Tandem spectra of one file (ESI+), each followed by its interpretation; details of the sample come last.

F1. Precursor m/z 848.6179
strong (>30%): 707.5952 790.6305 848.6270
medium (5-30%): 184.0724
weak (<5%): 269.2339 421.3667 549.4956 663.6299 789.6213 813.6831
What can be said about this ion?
Formula only (level 4): ion C49H87NO8P+; adduct uncertain. Elutes at 459 s.

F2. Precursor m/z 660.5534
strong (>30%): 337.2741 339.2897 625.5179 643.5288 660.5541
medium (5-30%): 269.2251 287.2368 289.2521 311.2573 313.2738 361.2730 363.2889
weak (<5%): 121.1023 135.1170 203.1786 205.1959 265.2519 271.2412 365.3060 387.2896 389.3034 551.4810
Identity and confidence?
Level 3: DG 38:5 | C41H70O5 | [M+NH4]+. Sum composition; the individual chains are not resolved. Elutes at 453 s.

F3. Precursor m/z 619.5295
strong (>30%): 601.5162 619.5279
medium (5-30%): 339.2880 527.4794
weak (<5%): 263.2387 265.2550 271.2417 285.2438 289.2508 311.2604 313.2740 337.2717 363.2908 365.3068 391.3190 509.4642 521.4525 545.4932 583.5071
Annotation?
Ion formula C39H71O5+; adduct and structure open. Class: Glycerolipids. Confidence 1.00. Elutes at 466 s.

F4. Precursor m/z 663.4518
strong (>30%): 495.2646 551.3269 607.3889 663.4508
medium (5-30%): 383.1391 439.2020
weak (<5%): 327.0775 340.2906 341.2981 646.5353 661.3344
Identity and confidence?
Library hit: Tris(2,4-di-tert-butylphenyl)phosphate; C42H63O4P; [M+H]+; CC(C)(C)c1ccc(OP(=O)(Oc2ccc(C(C)(C)C)cc2C(C)(C)C)Oc2ccc(C(C)(C)C)cc2C(C)(C)C)c(C(C)(C)C)c1. Elutes at 458 s.

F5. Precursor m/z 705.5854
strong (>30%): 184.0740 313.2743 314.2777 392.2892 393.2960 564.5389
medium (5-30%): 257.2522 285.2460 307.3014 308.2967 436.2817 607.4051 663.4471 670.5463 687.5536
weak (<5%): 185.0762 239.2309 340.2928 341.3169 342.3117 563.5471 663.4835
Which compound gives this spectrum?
Lipid: SM 34:0;O2 (C39H81N2O6P, [M+H]+). Elutes at 456 s.

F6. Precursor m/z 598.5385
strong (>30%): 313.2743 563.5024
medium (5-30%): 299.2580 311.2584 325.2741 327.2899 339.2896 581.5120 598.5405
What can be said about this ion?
Level 3: DG 33:1 | C36H68O5 | [M+NH4]+. Only the total of carbons and double bonds is known. Elutes at 465 s.

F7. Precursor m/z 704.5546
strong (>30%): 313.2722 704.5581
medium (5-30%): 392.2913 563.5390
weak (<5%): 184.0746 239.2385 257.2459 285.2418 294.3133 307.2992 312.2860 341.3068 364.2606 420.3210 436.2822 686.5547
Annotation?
Ion formula C39H79NO7P+; adduct and structure open. Class: Glycerophospholipids. Confidence 1.00. Elutes at 456 s.

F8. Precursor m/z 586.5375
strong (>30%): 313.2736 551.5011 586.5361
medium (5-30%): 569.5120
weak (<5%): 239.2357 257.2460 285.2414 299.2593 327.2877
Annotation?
diacylglycerol; DG 16:0_16:0; C35H68O5; [M+NH4]+. Elutes at 468 s.

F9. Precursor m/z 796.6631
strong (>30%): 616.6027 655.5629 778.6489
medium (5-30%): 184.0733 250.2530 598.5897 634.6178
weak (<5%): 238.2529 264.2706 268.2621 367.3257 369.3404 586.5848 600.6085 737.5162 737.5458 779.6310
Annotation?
Unassigned. Elutes at 461 s.

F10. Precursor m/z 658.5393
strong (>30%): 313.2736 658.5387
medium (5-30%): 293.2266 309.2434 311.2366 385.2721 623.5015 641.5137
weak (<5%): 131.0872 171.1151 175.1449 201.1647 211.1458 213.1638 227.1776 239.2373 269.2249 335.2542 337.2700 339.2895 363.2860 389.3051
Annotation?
diacylglycerol; DG 16:0_22:6; C41H68O5; [M+NH4]+. Chain lengths come from the fragments; sn-positions and double-bond positions are open. Elutes at 451 s.

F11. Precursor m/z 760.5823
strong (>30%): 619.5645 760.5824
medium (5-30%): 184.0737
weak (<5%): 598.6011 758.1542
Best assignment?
Assigned ions: 619.5645 C40H75O4+, 184.0737 C5H15NO4P+. Ion formula C42H83NO8P+; adduct and structure open. Class: Glycerophospholipids. Confidence 0.99. Elutes at 454 s.

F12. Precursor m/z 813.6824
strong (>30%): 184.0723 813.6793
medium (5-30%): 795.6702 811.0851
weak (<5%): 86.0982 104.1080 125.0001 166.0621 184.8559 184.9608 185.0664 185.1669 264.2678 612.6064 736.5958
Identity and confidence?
Main product ions: 795.6702 C47H92N2O5P+, 184.0723 C5H15NO4P+, 125.0001 C2H6O4P+. sphingomyelin; SM 42:2;O2; C47H93N2O6P; [M+H]+. Sum composition; the individual chains are not resolved. Elutes at 459 s.

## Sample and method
Source: Homo sapiens
Study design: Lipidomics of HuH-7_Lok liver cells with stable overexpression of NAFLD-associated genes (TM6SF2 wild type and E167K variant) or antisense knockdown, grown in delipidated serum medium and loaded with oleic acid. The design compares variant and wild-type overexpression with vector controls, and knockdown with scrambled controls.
Sample metadata: method: positive mode QTOF; material: cells; genotype: TM6SF2 wild type overexpression; treatment: BSA-oleic acid; time: 24 hours; medium: delipidated serum DMEM; strain: HuH-7_Lok; dose: 200 uM
Title: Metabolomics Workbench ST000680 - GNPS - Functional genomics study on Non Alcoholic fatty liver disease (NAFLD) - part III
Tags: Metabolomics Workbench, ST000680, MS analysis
